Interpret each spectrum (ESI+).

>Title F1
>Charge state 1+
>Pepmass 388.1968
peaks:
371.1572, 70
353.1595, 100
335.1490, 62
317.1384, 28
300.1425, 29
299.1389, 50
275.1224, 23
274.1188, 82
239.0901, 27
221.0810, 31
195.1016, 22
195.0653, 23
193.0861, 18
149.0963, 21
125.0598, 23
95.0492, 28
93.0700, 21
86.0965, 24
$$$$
Fragment formulas: 353.1595 C18H25O7+, 335.1490 C18H23O6+. Composition C18H30NO8+; not identified further. (p = 0.98). tR 210 s.

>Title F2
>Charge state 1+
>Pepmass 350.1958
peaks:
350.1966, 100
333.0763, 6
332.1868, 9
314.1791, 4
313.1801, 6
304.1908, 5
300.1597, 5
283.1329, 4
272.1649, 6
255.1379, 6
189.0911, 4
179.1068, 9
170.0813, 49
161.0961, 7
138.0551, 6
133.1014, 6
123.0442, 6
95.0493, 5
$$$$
Peaks explained: 332.1868 C19H26NO4+, 170.0813 C8H12NO3+. Composition C19H28NO5+; not identified further. (p = 0.95). tR 212 s.

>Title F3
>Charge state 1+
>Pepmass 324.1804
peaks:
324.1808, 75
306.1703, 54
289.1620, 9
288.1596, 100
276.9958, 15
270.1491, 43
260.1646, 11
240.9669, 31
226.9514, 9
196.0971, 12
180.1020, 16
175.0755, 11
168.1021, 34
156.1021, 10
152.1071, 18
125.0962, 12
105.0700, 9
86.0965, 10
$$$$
Fragments: 306.1703 C17H24NO4+, 288.1596 C17H22NO3+, 270.1491 C17H20NO2+. Likely formula C17H25NO5 ([M+H]+, ion C17H26NO5+). (p = 0.84). tR 214 s.

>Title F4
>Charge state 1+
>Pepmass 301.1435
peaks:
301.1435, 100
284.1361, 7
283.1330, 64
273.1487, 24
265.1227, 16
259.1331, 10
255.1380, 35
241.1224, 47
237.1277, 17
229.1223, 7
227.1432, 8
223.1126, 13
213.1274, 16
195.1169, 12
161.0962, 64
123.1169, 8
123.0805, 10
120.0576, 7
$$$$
Fragments: 283.1330 C18H19O3+, 255.1380 C17H19O2+, 241.1224 C16H17O2+, 161.0962 C11H13O+. Composition C18H21O4+; not identified further. (p = 1.00). tR 216 s.

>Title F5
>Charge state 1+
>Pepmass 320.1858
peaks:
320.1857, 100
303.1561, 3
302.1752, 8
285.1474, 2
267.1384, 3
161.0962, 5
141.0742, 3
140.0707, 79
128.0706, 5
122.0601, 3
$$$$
Composition C18H26NO4+; not identified further. (p = 0.99). tR 218 s.

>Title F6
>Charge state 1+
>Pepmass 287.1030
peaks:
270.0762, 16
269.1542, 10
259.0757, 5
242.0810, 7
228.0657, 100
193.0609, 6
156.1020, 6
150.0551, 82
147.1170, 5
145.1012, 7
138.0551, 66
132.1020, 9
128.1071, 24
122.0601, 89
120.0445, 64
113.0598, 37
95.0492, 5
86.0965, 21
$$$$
Peaks explained: 228.0657 C13H10NO3+, 150.0551 C8H8NO2+, 122.0601 C7H8NO+. Composition C15H15N2O4+; not identified further. (p = 0.99). tR 219 s.

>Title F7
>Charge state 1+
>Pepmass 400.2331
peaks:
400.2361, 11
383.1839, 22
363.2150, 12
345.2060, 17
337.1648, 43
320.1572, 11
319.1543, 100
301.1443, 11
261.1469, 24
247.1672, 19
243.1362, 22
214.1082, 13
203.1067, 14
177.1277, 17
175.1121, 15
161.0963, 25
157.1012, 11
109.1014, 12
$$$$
Main product ions: 337.1648 C18H25O6+, 319.1543 C18H23O5+. Likely formula C20H30O7 ([M+NH4]+, ion C20H34NO7+). (p = 0.95). tR 222 s.

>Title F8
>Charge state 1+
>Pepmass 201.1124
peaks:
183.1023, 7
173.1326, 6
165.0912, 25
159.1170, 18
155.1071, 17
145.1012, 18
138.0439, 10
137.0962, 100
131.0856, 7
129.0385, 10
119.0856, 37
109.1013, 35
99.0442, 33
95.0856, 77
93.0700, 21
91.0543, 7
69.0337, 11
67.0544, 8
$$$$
Assigned ions: 137.0962 C9H13O+, 119.0856 C9H11+, 95.0856 C7H11+. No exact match. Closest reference: Azelaic acid, O=C(O)CCCCCCCC(=O)O ([M+H]+ 189.1121), shifted by +12.0000 (+C). Formula C10H16O4, [M+H]+. Treat the relationship as a lead only. tR 227 s.

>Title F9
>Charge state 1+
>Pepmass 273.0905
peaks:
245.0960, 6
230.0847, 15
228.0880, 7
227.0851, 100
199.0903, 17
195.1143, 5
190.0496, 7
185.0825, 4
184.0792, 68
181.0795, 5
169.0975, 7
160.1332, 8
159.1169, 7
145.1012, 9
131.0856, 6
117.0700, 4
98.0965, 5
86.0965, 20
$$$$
Main product ions: 230.0847 C10H16NO3S+, 227.0851 C10H15N2O2S+, 199.0903 C9H15N2OS+, 184.0792 C9H14NOS+, 145.1012 C11H13+, 86.0965 C5H12N+. Likely formula C11H16N2O4S ([M+H]+, ion C11H17N2O4S+). Likely class: Carboxylic acids and derivatives. (p = 0.74). tR 229 s.

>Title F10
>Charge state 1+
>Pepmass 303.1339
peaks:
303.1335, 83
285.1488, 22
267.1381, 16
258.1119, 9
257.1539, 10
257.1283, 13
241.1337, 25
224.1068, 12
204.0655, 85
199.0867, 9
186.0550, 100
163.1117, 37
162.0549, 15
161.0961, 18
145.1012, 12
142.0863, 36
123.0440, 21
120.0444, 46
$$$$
Assigned ions: 204.0655 C11H10NO3+, 186.0550 C11H8NO2+. Likely formula C16H18N2O4 ([M+H]+, ion C16H19N2O4+). (p = 0.82). tR 232 s.

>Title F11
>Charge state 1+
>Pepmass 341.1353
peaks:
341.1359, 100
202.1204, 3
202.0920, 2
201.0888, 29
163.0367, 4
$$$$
Composition C18H22NaO5+; not identified further. Another ion of the same compound would help confirm this. (p = 0.96). tR 238 s.

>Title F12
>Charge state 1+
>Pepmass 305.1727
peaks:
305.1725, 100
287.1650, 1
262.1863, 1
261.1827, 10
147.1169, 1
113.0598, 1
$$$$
Assigned ions: 261.1827 C15H26NaO2+, 147.1169 C11H15+, 113.0598 C6H9O2+. Likely formula C16H26O4 ([M+Na]+, ion C16H26NaO4+). (p = 0.97). tR 243 s.

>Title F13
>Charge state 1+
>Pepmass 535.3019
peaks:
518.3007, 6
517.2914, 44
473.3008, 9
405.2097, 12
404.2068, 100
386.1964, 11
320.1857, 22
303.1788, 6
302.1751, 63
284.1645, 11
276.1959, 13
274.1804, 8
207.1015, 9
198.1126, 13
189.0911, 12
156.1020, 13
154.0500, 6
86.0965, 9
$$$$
Fragments: 517.2914 C28H41N2O7+, 404.2068 C22H30NO6+, 320.1857 C18H26NO4+, 302.1751 C18H24NO3+. C28H43N2O8+ fits the precursor and fragments; [M+H]+ of C28H42N2O8. Structure not assigned. tR 255 s.

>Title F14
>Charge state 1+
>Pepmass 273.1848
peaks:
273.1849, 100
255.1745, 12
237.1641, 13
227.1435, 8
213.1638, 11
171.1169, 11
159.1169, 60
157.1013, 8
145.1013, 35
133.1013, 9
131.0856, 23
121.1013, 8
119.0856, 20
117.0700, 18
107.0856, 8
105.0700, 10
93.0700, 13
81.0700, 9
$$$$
Assigned ions: 159.1169 C12H15+, 145.1013 C11H13+. Composition C18H25O2+; not identified further. (p = 0.99). tR 255 s.

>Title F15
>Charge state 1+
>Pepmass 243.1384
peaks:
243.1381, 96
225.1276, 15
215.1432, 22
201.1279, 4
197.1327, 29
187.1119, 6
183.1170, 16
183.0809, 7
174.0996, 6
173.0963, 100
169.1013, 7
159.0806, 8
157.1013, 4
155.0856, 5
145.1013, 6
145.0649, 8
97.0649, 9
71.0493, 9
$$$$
Fragment formulas: 225.1276 C16H17O+, 215.1432 C15H19O+, 197.1327 C15H17+, 183.1170 C14H15+, 173.0963 C12H13O+, 97.0649 C6H9O+. Composition C16H19O2+; not identified further. (p = 1.00). tR 257 s.

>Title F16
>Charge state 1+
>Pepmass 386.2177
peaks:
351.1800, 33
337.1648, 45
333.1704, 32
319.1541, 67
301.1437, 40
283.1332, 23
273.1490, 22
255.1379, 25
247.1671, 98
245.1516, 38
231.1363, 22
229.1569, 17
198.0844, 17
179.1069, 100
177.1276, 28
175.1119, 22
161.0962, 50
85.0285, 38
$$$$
Fragments: 337.1648 C18H25O6+, 319.1541 C18H23O5+, 301.1437 C18H21O4+, 179.1069 C11H15O2+, 161.0962 C11H13O+, 85.0285 C4H5O2+. Likely formula C19H28O7 ([M+NH4]+, ion C19H32NO7+). (p = 0.96). tR 258 s.

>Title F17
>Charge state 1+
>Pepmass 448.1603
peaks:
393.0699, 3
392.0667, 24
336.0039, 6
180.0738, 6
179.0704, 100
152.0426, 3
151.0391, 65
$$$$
Peaks explained: 179.0704 C10H11O3+, 151.0391 C8H7O3+. Best ion formula, uncertain: C22H26NO9+. Likely class: Depsides and depsidones. (p = 0.81). tR 261 s.

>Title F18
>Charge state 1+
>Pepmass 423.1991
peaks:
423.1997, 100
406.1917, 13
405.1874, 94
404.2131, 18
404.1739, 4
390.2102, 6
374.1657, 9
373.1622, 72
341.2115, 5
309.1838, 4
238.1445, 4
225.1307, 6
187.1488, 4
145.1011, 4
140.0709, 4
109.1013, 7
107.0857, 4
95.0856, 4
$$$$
Likely formula C20H32O8 ([M+Na]+, ion C20H32NaO8+). (p = 0.91). tR 262 s.

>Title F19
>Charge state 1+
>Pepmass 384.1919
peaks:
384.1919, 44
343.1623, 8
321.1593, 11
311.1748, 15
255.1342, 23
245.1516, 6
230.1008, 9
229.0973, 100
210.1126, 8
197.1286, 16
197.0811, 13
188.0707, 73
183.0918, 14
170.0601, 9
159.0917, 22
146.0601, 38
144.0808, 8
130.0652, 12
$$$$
Main product ions: 229.0973 C13H13N2O2+, 188.0707 C11H10NO2+. Likely formula C21H25N3O4 ([M+H]+, ion C21H26N3O4+). (p = 0.92). tR 265 s.

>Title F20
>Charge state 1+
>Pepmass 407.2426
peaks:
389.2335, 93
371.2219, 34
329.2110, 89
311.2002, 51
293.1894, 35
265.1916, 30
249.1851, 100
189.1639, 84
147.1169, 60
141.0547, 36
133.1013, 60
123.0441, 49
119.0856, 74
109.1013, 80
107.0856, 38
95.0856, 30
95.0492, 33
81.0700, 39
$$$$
No annotation. tR 269 s.

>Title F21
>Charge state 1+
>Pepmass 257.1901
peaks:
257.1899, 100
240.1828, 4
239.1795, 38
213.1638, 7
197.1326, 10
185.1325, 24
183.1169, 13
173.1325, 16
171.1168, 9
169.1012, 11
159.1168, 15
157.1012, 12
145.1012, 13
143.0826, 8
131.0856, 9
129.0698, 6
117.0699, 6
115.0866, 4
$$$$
Fragment formulas: 239.1795 C18H23+, 185.1325 C14H17+, 173.1325 C13H17+, 159.1168 C12H15+. Level 3: related to the [M+H-2H2O]+ ion of 12-Hydroxy lauric acid, O=C(O)CCCCCCCCCCCO, with +C6H4 (+76.0313 Da). That gives C18H25O+. Treat the relationship as a lead only. tR 277 s.

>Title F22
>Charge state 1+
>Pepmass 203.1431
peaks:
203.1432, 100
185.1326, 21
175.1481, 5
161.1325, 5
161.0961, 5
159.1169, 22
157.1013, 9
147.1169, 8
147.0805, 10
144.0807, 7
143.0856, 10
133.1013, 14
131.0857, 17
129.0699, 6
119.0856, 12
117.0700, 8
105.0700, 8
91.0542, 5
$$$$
Main product ions: 185.1326 C14H17+, 159.1169 C12H15+, 133.1013 C10H13+, 131.0857 C10H11+. Composition C14H19O+; not identified further. (p = 1.00). tR 284 s.

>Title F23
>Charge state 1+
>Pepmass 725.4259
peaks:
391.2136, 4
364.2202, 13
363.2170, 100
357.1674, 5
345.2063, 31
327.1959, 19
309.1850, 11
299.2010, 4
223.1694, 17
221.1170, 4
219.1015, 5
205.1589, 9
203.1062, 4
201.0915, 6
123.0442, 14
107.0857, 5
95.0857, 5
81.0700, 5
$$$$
Fragment formulas: 363.2170 C21H31O5+, 345.2063 C21H29O4+, 327.1959 C21H27O3+, 309.1850 C21H25O2+, 223.1694 C14H23O2+, 123.0442 C7H7O2+. Composition C42H61O10+; not identified further. (p = 0.92). tR 286 s.

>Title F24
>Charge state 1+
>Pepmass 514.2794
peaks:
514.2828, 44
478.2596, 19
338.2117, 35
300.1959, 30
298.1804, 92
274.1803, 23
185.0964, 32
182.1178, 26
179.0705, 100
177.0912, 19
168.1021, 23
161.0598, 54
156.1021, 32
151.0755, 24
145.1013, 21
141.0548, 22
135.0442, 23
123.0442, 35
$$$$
Assigned ions: 298.1804 C19H24NO2+, 179.0705 C10H11O3+, 161.0598 C10H9O2+. Composition C29H40NO7+; not identified further. (p = 0.98). tR 287 s.

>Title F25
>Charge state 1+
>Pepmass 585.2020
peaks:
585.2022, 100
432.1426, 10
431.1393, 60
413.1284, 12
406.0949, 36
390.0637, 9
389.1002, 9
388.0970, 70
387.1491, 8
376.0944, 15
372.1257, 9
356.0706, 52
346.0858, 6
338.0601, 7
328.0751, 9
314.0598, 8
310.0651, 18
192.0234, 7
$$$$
The ion is best explained as C26H27F2N8O6+. tR 287 s.

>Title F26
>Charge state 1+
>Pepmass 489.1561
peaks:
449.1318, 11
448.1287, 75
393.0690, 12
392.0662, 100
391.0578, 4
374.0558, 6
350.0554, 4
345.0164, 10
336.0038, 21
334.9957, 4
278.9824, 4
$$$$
Not annotated. tR 292 s.

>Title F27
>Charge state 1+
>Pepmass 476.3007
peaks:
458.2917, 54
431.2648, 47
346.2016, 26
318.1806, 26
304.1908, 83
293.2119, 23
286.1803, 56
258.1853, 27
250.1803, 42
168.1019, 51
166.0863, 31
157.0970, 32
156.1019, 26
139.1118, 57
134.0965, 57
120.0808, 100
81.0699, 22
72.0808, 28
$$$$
Main product ions: 304.1908 C18H26NO3+, 120.0808 C8H10N+. Composition C27H42NO6+; not identified further. (p = 0.96). tR 293 s.

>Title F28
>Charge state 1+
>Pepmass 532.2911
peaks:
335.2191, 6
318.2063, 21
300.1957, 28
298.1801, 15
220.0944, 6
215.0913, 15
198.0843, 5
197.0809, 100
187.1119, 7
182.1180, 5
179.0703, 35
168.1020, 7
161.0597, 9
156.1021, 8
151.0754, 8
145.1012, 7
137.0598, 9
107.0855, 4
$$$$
Main product ions: 197.0809 C10H13O4+, 179.0703 C10H11O3+. Best ion formula, uncertain: C29H42NO8+. (p = 0.78). tR 295 s.

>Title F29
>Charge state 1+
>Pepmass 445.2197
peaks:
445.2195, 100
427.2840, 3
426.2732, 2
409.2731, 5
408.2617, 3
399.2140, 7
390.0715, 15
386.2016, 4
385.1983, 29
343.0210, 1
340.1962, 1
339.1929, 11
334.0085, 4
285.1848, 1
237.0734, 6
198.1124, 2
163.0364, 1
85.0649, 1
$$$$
Peaks explained: 399.2140 C22H32NaO5+, 385.1983 C21H30NaO5+, 339.1929 C20H28NaO3+, 285.1848 C19H25O2+, 237.0734 C10H14NaO5+, 85.0649 C5H9O+. Likely formula C23H34O7 ([M+Na]+, ion C23H34NaO7+). (p = 0.98). tR 296 s.

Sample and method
Organism or sample type: Alternaria
Mass spectrometer: Q Exactive
This injection: extract: ethyl acetate; material: fungal culture extract; method: C18 reverse phase, positive ESI, Q Exactive; time: 3 weeks
Project: Chemical and Genetic Fungal Diversity
Keywords: LCMS, ALTERNARIA
